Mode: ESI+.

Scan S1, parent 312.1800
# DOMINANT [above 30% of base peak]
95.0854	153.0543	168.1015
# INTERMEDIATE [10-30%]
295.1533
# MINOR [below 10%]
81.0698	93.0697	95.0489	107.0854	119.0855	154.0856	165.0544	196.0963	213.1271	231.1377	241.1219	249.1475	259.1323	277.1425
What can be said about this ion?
The ion is C16H26NO5+. Elutes at 4.2 min.
Assigned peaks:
- 295.1533 C16H23O5+
- 277.1425 C16H21O4+
- 259.1323 C16H19O3+
- 249.1475 C15H21O3+
- 241.1219 C16H17O2+
- 231.1377 C15H19O2+
- 213.1271 C15H17O+
- 196.0963 C10H14NO3+
- 168.1015 C9H14NO2+
- 165.0544 C9H9O3+
- 154.0856 C8H12NO2+
- 153.0543 C8H9O3+
- 119.0855 C9H11+
- 107.0854 C8H11+
- 95.0854 C7H11+
- 95.0489 C6H7O+
- 93.0697 C7H9+
- 81.0698 C6H9+

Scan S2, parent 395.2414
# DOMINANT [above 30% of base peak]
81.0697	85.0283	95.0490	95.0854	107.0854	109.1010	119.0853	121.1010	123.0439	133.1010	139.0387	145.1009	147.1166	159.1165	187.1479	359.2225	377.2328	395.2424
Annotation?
The ion is C22H35O6+. Class: Prenol lipids. Elutes at 4.2 min.
Assigned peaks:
- 395.2424 C22H35O6+ precursor
- 377.2328 C22H33O5+
- 187.1479 C14H19+
- 159.1165 C12H15+
- 145.1009 C11H13+
- 139.0387 C7H7O3+
- 123.0439 C7H7O2+
- 119.0853 C9H11+
- 109.1010 C8H13+
- 107.0854 C8H11+
- 95.0854 C7H11+
- 95.0490 C6H7O+
- 85.0283 C4H5O2+
- 81.0697 C6H9+

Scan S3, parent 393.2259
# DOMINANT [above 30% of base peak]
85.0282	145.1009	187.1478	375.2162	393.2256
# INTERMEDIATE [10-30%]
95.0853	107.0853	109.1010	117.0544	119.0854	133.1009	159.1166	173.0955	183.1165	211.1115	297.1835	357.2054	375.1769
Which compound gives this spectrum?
The ion is C22H33O6+. Elutes at 4.2 min.
Assigned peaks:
- 393.2256 C22H33O6+ precursor
- 375.2162 C22H31O5+
- 357.2054 C22H29O4+
- 297.1835 C20H25O2+
- 211.1115 C15H15O+
- 187.1478 C14H19+
- 183.1165 C14H15+
- 173.0955 C12H13O+
- 159.1166 C12H15+
- 145.1009 C11H13+
- 119.0854 C9H11+
- 117.0544 C5H9O3+
- 109.1010 C8H13+
- 107.0853 C8H11+
- 95.0853 C7H11+
- 85.0282 C4H5O2+

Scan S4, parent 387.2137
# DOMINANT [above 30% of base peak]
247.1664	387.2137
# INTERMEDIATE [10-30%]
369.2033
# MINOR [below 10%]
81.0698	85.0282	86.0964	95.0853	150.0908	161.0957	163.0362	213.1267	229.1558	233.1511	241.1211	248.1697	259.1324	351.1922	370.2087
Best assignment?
Ion C21H32NaO5+, likely [M+Na]+ of C21H32O5; structure open. Elutes at 4.2 min.
Assigned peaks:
- 387.2137 C21H32NaO5+ precursor
- 369.2033 C21H30NaO4+
- 259.1324 C16H19O3+
- 247.1664 C14H24NaO2+
- 229.1558 C14H22NaO+
- 163.0362 C7H8NaO3+
- 85.0282 C4H5O2+

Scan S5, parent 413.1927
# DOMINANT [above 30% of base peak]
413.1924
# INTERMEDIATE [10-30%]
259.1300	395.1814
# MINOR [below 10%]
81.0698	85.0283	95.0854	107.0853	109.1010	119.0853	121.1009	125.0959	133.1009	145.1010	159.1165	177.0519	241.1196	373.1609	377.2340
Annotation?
Ion C22H30NaO6+, likely [M+Na]+ of C22H30O6; structure open. Elutes at 4.2 min.
Assigned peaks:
- 413.1924 C22H30NaO6+ precursor
- 395.1814 C22H28NaO5+
- 373.1609 C19H26NaO6+
- 259.1300 C14H20NaO3+
- 241.1196 C14H18NaO2+
- 177.0519 C8H10NaO3+
- 159.1165 C12H15+
- 145.1010 C11H13+
- 125.0959 C8H13O+
- 119.0853 C9H11+
- 109.1010 C8H13+
- 107.0853 C8H11+
- 95.0854 C7H11+
- 85.0283 C4H5O2+
- 81.0698 C6H9+

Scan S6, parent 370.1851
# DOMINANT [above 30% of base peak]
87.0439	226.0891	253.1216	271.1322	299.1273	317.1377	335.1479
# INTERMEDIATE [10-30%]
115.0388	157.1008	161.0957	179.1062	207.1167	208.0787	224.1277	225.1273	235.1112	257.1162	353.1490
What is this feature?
Ion C18H28NO7+, likely [M+NH4]+ of C18H24O7; structure open. Elutes at 4.2 min.
Assigned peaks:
- 335.1479 C18H23O6+
- 317.1377 C18H21O5+
- 299.1273 C18H19O4+
- 271.1322 C17H19O3+
- 257.1162 C16H17O3+
- 253.1216 C17H17O2+
- 235.1112 C17H15O+
- 225.1273 C16H17O+
- 224.1277 C12H18NO3+
- 207.1167 C16H15+
- 179.1062 C11H15O2+
- 161.0957 C11H13O+
- 157.1008 C12H13+
- 115.0388 C5H7O3+
- 87.0439 C4H7O2+

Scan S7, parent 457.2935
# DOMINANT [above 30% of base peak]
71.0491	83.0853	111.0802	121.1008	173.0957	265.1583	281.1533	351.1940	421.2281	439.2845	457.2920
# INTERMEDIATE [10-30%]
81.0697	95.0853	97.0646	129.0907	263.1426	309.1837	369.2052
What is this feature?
The ion is C28H41O5+. Elutes at 4.2 min.
Assigned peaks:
- 457.2920 C28H41O5+ precursor
- 439.2845 C28H39O4+
- 369.2052 C23H29O4+
- 309.1837 C21H25O2+
- 281.1533 C19H21O2+
- 265.1583 C19H21O+
- 173.0957 C12H13O+
- 129.0907 C7H13O2+
- 111.0802 C7H11O+
- 97.0646 C6H9O+
- 95.0853 C7H11+
- 83.0853 C6H11+
- 81.0697 C6H9+
- 71.0491 C4H7O+

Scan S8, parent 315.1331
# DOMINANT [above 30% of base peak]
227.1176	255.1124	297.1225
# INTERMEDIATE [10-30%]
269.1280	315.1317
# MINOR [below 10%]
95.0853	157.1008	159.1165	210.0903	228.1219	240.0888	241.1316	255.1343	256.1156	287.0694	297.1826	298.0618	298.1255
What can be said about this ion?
Ion C17H19N2O4+, likely [M+H]+ of C17H18N2O4; structure open. Elutes at 4.2 min.
Assigned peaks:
- 315.1317 C17H19N2O4+ precursor
- 297.1225 C17H17N2O3+
- 269.1280 C16H17N2O2+
- 255.1124 C15H15N2O2+
- 227.1176 C14H15N2O+

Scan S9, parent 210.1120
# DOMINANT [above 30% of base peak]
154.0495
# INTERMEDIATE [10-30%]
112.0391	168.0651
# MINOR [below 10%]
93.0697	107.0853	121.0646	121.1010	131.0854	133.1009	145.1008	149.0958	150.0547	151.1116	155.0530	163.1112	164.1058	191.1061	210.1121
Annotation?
Ion C11H16NO3+, likely [M+H]+ of C11H15NO3; structure open. Elutes at 4.2 min.
Assigned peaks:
- 210.1121 C11H16NO3+ precursor
- 168.0651 C8H10NO3+
- 154.0495 C7H8NO3+
- 150.0547 C8H8NO2+
- 149.0958 C10H13O+
- 131.0854 C10H11+
- 112.0391 C5H6NO2+

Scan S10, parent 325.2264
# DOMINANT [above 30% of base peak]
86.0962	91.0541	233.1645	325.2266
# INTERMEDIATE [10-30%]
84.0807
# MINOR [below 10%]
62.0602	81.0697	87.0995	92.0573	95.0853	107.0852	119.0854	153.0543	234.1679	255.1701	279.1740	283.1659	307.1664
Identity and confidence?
[M]+ of C21H29N2O. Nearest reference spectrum Denatonium, CC[N+](CC)(CC(=O)Nc1c(C)cccc1C)Cc1ccccc1; the fit is partial, so an isomer is as likely. Class: Organic acids and derivatives > Carboxylic acids and derivatives. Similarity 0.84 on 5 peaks. Elutes at 4.3 min.
Assigned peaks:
- 325.2266 C21H29N2O+ precursor
- 233.1645 C14H21N2O+
- 91.0541 C7H7+
- 86.0962 C5H12N+
- 84.0807 C5H10N+

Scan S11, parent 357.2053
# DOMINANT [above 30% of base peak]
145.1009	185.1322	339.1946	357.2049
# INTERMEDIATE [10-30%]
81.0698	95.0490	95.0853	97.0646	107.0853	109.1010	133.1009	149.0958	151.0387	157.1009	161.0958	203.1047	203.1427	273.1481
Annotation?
The ion is C22H29O4+. Elutes at 4.3 min.
Assigned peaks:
- 357.2049 C22H29O4+ precursor
- 339.1946 C22H27O3+
- 273.1481 C17H21O3+
- 203.1427 C14H19O+
- 185.1322 C14H17+
- 161.0958 C11H13O+
- 157.1009 C12H13+
- 151.0387 C8H7O3+
- 149.0958 C10H13O+
- 145.1009 C11H13+
- 109.1010 C8H13+
- 107.0853 C8H11+
- 97.0646 C6H9O+
- 95.0853 C7H11+
- 95.0490 C6H7O+
- 81.0698 C6H9+

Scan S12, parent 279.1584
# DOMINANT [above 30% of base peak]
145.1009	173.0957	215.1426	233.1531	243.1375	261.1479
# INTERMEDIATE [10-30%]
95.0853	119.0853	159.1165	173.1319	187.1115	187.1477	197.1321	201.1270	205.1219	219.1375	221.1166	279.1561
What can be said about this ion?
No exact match. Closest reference: Damsin, C=C1C(=O)OC2C1CCC(C)C1CCC(=O)C12C ([M+H]+ 249.1485), shifted by +30.0106 (+CH2O). Formula C16H22O4, [M+H]+. The formula is firmer than the structure. Elutes at 4.3 min.
Assigned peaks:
- 279.1561 C16H23O4+ precursor
- 261.1479 C16H21O3+
- 243.1375 C16H19O2+
- 233.1531 C15H21O2+
- 221.1166 C13H17O3+
- 219.1375 C14H19O2+
- 215.1426 C15H19O+
- 205.1219 C13H17O2+
- 201.1270 C14H17O+
- 187.1477 C14H19+
- 187.1115 C13H15O+
- 173.0957 C12H13O+
- 159.1165 C12H15+
- 145.1009 C11H13+
- 119.0853 C9H11+
- 95.0853 C7H11+

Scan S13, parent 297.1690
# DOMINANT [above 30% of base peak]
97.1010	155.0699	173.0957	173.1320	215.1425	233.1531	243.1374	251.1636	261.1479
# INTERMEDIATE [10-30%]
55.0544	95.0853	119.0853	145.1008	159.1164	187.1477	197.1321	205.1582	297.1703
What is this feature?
Ion C16H25O5+, likely [M+H]+ of C16H24O5; structure open. Elutes at 4.3 min.
Assigned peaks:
- 297.1703 C16H25O5+ precursor
- 261.1479 C16H21O3+
- 251.1636 C15H23O3+
- 243.1374 C16H19O2+
- 233.1531 C15H21O2+
- 215.1425 C15H19O+
- 205.1582 C14H21O+
- 197.1321 C15H17+
- 187.1477 C14H19+
- 173.1320 C13H17+
- 159.1164 C12H15+
- 155.0699 C8H11O3+
- 145.1008 C11H13+
- 119.0853 C9H11+
- 97.1010 C7H13+
- 95.0853 C7H11+
- 55.0544 C4H7+

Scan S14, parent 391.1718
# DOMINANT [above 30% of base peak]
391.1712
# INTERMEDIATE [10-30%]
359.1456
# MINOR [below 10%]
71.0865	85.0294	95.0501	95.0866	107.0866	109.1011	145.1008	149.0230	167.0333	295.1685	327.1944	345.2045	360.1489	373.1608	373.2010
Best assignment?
Ion C19H28NaO7+, likely [M+Na]+ of C19H28O7; structure open. Elutes at 4.3 min.
Assigned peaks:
- 391.1712 C19H28NaO7+ precursor
- 373.1608 C19H26NaO6+
- 359.1456 C18H24NaO6+
- 167.0333 C8H7O4+
- 149.0230 C8H5O3+

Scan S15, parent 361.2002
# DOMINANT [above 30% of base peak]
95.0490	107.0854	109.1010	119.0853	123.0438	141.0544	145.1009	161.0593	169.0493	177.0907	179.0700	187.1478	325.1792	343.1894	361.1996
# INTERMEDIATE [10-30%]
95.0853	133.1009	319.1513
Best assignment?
The ion is C21H29O5+. Elutes at 4.3 min.
Assigned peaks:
- 361.1996 C21H29O5+ precursor
- 343.1894 C21H27O4+
- 325.1792 C21H25O3+
- 187.1478 C14H19+
- 179.0700 C10H11O3+
- 177.0907 C11H13O2+
- 169.0493 C8H9O4+
- 161.0593 C10H9O2+
- 145.1009 C11H13+
- 141.0544 C7H9O3+
- 123.0438 C7H7O2+
- 119.0853 C9H11+
- 109.1010 C8H13+
- 107.0854 C8H11+
- 95.0853 C7H11+
- 95.0490 C6H7O+

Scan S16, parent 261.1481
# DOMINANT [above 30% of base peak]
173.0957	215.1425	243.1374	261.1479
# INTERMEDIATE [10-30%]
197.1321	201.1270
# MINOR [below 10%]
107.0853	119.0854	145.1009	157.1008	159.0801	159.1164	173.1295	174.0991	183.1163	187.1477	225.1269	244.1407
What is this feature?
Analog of Terrecyclic Acid (C=C1C(=O)CC2C3CCC(C(=O)O)C12CC3(C)C); mass difference +12.0000, +C. Likely C16H20O3, observed as [M+H]+. The link is tentative. Co-elutes with S12, which gives this ion as a fragment: possibly formed in the source. Elutes at 4.3 min.
Assigned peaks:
- 261.1479 C16H21O3+ precursor
- 243.1374 C16H19O2+
- 225.1269 C16H17O+
- 215.1425 C15H19O+
- 201.1270 C14H17O+
- 197.1321 C15H17+
- 187.1477 C14H19+
- 183.1163 C14H15+
- 173.0957 C12H13O+
- 159.1164 C12H15+
- 159.0801 C11H11O+
- 157.1008 C12H13+
- 145.1009 C11H13+
- 119.0854 C9H11+
- 107.0853 C8H11+

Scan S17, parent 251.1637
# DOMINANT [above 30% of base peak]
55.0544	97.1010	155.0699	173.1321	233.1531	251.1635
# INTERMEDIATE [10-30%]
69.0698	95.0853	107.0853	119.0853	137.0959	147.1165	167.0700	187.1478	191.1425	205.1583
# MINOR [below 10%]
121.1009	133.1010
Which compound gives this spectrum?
The ion is C15H23O3+. Elutes at 4.3 min.
Assigned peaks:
- 251.1635 C15H23O3+ precursor
- 233.1531 C15H21O2+
- 205.1583 C14H21O+
- 191.1425 C13H19O+
- 187.1478 C14H19+
- 173.1321 C13H17+
- 167.0700 C9H11O3+
- 155.0699 C8H11O3+
- 137.0959 C9H13O+
- 119.0853 C9H11+
- 107.0853 C8H11+
- 97.1010 C7H13+
- 95.0853 C7H11+
- 69.0698 C5H9+
- 55.0544 C4H7+

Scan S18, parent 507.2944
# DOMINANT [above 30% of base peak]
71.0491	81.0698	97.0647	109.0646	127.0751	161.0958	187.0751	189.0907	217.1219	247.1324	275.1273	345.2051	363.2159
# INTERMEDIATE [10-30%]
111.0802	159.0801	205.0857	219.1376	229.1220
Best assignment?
Ion formula probably C28H43O8+. Elutes at 4.3 min.
Assigned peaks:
- 363.2159 C21H31O5+
- 345.2051 C21H29O4+
- 275.1273 C16H19O4+
- 247.1324 C15H19O3+
- 229.1220 C15H17O2+
- 219.1376 C14H19O2+
- 217.1219 C14H17O2+
- 205.0857 C12H13O3+
- 189.0907 C12H13O2+
- 187.0751 C12H11O2+
- 161.0958 C11H13O+
- 159.0801 C11H11O+
- 127.0751 C7H11O2+
- 111.0802 C7H11O+
- 109.0646 C7H9O+
- 97.0647 C6H9O+
- 81.0698 C6H9+
- 71.0491 C4H7O+

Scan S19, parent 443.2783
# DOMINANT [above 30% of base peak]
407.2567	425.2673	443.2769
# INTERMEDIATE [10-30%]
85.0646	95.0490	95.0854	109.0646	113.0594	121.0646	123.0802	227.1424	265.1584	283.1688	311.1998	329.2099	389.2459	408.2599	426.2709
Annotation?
The ion is C27H39O5+. Elutes at 4.3 min.
Assigned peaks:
- 443.2769 C27H39O5+ precursor
- 425.2673 C27H37O4+
- 407.2567 C27H35O3+
- 389.2459 C27H33O2+
- 329.2099 C21H29O3+
- 311.1998 C21H27O2+
- 283.1688 C19H23O2+
- 265.1584 C19H21O+
- 227.1424 C16H19O+
- 123.0802 C8H11O+
- 121.0646 C8H9O+
- 113.0594 C6H9O2+
- 109.0646 C7H9O+
- 95.0854 C7H11+
- 95.0490 C6H7O+
- 85.0646 C5H9O+

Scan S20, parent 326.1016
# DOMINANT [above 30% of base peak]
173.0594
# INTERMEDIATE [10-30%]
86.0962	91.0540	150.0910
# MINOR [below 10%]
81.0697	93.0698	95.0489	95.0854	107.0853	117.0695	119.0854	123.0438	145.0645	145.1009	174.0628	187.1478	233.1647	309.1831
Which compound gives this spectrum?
The ion is C18H16NO5+. Elutes at 4.3 min.
Assigned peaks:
- 173.0594 C11H9O2+
- 145.0645 C10H9O+
- 117.0695 C9H9+
- 91.0540 C7H7+

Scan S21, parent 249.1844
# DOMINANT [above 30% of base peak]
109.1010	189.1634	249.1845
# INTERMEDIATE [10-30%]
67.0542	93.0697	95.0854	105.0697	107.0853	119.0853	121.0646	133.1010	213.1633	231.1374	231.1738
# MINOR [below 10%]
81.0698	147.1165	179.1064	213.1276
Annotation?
The ion is C16H25O2+. Elutes at 4.3 min.
Assigned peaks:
- 249.1845 C16H25O2+ precursor
- 231.1738 C16H23O+
- 213.1633 C16H21+
- 189.1634 C14H21+
- 179.1064 C11H15O2+
- 121.0646 C8H9O+
- 119.0853 C9H11+
- 109.1010 C8H13+
- 107.0853 C8H11+
- 105.0697 C8H9+
- 95.0854 C7H11+
- 93.0697 C7H9+
- 81.0698 C6H9+
- 67.0542 C5H7+

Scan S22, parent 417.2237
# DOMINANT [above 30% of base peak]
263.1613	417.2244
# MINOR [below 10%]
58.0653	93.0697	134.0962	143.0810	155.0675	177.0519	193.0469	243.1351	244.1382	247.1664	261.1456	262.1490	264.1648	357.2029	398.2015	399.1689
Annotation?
Ion C22H34NaO6+, likely [M+Na]+ of C22H34O6; structure open. Class: Prenol lipids. Elutes at 4.3 min.
Assigned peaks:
- 417.2244 C22H34NaO6+ precursor
- 263.1613 C14H24NaO3+
- 247.1664 C14H24NaO2+
- 155.0675 C6H12NaO3+
Possible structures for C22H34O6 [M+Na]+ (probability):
- 15% Guignardone W, COC1CC(O)C2=C(CC3C(C(C)=CCC(O)C(C)(C)O)CCC3(C)O2)C1=O
- 85% not listed

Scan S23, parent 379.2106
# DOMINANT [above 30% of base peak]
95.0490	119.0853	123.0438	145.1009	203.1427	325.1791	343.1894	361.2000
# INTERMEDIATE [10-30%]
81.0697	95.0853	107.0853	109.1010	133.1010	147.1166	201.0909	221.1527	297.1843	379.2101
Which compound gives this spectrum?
Ion C21H31O6+, likely [M+H]+ of C21H30O6; structure open. Elutes at 4.3 min.
Assigned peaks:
- 379.2101 C21H31O6+ precursor
- 361.2000 C21H29O5+
- 343.1894 C21H27O4+
- 325.1791 C21H25O3+
- 297.1843 C20H25O2+
- 221.1527 C14H21O2+
- 203.1427 C14H19O+
- 201.0909 C13H13O2+
- 145.1009 C11H13+
- 123.0438 C7H7O2+
- 119.0853 C9H11+
- 109.1010 C8H13+
- 107.0853 C8H11+
- 95.0853 C7H11+
- 95.0490 C6H7O+
- 81.0697 C6H9+

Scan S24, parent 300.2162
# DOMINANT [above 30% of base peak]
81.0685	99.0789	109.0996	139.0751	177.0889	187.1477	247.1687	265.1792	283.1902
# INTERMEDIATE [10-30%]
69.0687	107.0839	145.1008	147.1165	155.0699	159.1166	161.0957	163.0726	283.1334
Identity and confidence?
Ion C16H30NO4+, likely [M+NH4]+ of C16H26O4; structure open. Elutes at 4.4 min.
Assigned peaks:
- 283.1902 C16H27O4+
- 265.1792 C16H25O3+
- 247.1687 C16H23O2+
- 187.1477 C14H19+
- 161.0957 C11H13O+
- 159.1166 C12H15+
- 155.0699 C8H11O3+
- 145.1008 C11H13+
- 139.0751 C8H11O2+

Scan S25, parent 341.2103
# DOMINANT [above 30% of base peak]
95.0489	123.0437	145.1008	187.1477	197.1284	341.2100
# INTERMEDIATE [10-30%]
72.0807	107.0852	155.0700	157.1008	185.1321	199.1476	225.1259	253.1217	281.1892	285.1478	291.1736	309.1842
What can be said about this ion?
The ion is C22H29O3+. Elutes at 4.4 min.
Assigned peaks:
- 341.2100 C22H29O3+ precursor
- 309.1842 C21H25O2+
- 291.1736 C21H23O+
- 285.1478 C18H21O3+
- 281.1892 C20H25O+
- 253.1217 C17H17O2+
- 199.1476 C15H19+
- 187.1477 C14H19+
- 185.1321 C14H17+
- 157.1008 C12H13+
- 155.0700 C8H11O3+
- 145.1008 C11H13+
- 123.0437 C7H7O2+
- 107.0852 C8H11+
- 95.0489 C6H7O+

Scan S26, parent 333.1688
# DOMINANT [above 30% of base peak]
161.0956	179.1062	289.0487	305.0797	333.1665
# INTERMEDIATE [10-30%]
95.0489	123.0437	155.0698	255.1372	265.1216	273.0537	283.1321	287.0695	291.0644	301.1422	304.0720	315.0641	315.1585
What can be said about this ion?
The ion is C19H25O5+. Elutes at 4.4 min.
Assigned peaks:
- 333.1665 C19H25O5+ precursor
- 315.1585 C19H23O4+
- 301.1422 C18H21O4+
- 283.1321 C18H19O3+
- 265.1216 C18H17O2+
- 255.1372 C17H19O2+
- 179.1062 C11H15O2+
- 161.0956 C11H13O+
- 155.0698 C8H11O3+
- 123.0437 C7H7O2+
- 95.0489 C6H7O+

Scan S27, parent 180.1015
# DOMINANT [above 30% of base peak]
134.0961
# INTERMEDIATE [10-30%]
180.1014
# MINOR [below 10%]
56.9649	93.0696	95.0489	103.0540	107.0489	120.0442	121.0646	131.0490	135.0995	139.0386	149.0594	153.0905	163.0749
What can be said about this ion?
The ion is C10H14NO2+. Class: Carboxylic acids and derivatives. Elutes at 4.4 min.
Assigned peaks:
- 180.1014 C10H14NO2+ precursor
- 134.0961 C9H12N+

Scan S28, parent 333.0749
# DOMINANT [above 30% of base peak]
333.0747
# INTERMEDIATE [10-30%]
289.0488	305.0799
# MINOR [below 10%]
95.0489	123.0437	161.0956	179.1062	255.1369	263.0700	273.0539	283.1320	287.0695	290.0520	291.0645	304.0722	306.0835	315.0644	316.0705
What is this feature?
The ion is C20H13O5+. Elutes at 4.4 min.
Assigned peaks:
- 333.0747 C20H13O5+ precursor
- 315.0644 C20H11O4+
- 305.0799 C19H13O4+
- 304.0722 C19H12O4+•
- 291.0645 C18H11O4+
- 287.0695 C19H11O3+
- 263.0700 C17H11O3+
Possible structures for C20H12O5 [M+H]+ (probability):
- 22% O=C1CCC(O)=c2c1c(O)cc1c3ccc(O)c4c3-c(ccc4=O)c21
- 20% 1,4,9-trihydroxy-1,2-dihydroperylene-3,10-dione, O=c1ccc2c3c(c4ccc(O)c5c(=O)ccc2c45)C(O)CC(O)=c13
- 7% Halenaquinone, CC12CCC(=O)c3coc(c31)C(=O)c1cc3c(cc12)C(=O)C=CC3=O
- 51% not listed

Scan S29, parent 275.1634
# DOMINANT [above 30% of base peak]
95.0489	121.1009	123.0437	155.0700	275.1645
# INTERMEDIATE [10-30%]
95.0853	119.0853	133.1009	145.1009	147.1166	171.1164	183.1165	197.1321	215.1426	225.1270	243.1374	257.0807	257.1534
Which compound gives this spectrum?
The ion is C17H23O3+. Elutes at 4.4 min.
Assigned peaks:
- 275.1645 C17H23O3+ precursor
- 257.1534 C17H21O2+
- 243.1374 C16H19O2+
- 225.1270 C16H17O+
- 215.1426 C15H19O+
- 197.1321 C15H17+
- 183.1165 C14H15+
- 171.1164 C13H15+
- 155.0700 C8H11O3+
- 145.1009 C11H13+
- 123.0437 C7H7O2+
- 119.0853 C9H11+
- 95.0853 C7H11+
- 95.0489 C6H7O+

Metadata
Organism or sample type: Alternaria
Mass spectrometer: Q Exactive
This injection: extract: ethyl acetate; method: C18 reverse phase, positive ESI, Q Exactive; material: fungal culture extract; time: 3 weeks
Study: Chemical and Genetic Fungal Diversity
Repository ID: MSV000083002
